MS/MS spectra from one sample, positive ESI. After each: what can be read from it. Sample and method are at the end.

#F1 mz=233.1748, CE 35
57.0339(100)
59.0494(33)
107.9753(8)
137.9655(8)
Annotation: Composition C12H25O4+; not identified further. Retention time: 14.0 min.
Peak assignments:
- 57.0339 C3H5O+ (C9H20O3 lost)
- 59.0494 C3H7O+ (C9H18O3 lost)

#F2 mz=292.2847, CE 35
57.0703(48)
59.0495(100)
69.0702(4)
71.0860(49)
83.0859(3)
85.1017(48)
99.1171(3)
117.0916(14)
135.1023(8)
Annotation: C16H38NO3+; most likely C16H34O3 as [M+NH4]+. No structure assigned. Retention time: 14.1 min.
Peak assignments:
- 57.0703 C4H9+
- 59.0495 C3H7O+
- 69.0702 C5H9+
- 71.0860 C5H11+
- 85.1017 C6H13+
- 117.0916 C6H13O2+ (C10H25NO lost)
- 135.1023 C6H15O3+ (C10H23N lost)

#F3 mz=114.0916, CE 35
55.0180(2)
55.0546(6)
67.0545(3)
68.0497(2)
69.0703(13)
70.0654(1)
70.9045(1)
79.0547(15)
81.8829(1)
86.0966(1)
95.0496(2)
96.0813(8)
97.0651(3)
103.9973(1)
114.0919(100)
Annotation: Composition C6H12NO+; not identified further. Retention time: 14.0 min.
Peak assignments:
- 55.0180 C3H3O+ (C3H9N lost)
- 55.0546 C4H7+ (C2H5NO lost)
- 67.0545 C5H7+ (CH5NO lost)
- 68.0497 C4H6N+ (C2H6O lost)
- 69.0703 C5H9+ (CH3NO lost)
- 70.0654 C4H8N+ (C2H4O lost)
- 79.0547 C6H7+ (H2O + NH3 lost)
- 86.0966 C5H12N+ (CO lost)
- 96.0813 C6H10N+ (H2O lost)
- 97.0651 C6H9O+ (NH3 lost)
- 114.0919 precursor

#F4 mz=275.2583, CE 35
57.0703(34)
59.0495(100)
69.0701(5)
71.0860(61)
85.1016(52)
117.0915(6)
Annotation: C16H35O3+; most likely C16H34O3 as [M+H]+. No structure assigned. Retention time: 14.0 min.
Candidates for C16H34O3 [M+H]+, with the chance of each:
- 1-(1-decoxypropan-2-yloxy)propan-2-ol, CCCCCCCCCCOCC(C)OCC(C)O, p=0.11
- CC(C)CCCC(C)CCOCC(C)OCC(C)O (in silico), p=0.08
- something else, p=0.81
Peak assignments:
- 57.0703 C4H9+
- 59.0495 C3H7O+
- 69.0701 C5H9+
- 71.0860 C5H11+
- 85.1016 C6H13+ (C10H22O3 lost)
- 117.0915 C6H13O2+ (C10H22O lost)

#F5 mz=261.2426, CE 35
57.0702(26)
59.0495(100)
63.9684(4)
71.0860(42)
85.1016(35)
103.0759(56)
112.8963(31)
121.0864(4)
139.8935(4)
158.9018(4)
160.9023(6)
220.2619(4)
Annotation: C15H33O3+; most likely C15H32O3 as [M+H]+. No structure assigned. Class: Organooxygen compounds. Retention time: 14.0 min.
Candidates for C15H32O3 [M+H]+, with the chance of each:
- 1-[2-(2-methoxyethoxy)ethoxy]decane, CCCCCCCCCCOCCOCCOC, p=0.45
- something else, p=0.55
Peak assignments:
- 57.0702 C4H9+
- 59.0495 C3H7O+
- 71.0860 C5H11+ (C10H22O3 lost)
- 85.1016 C6H13+ (C9H20O3 lost)
- 103.0759 C5H11O2+ (C10H22O lost)

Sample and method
Source: Vibrio cholerae
Instrument: Thermo Fusion Orbitrap
Run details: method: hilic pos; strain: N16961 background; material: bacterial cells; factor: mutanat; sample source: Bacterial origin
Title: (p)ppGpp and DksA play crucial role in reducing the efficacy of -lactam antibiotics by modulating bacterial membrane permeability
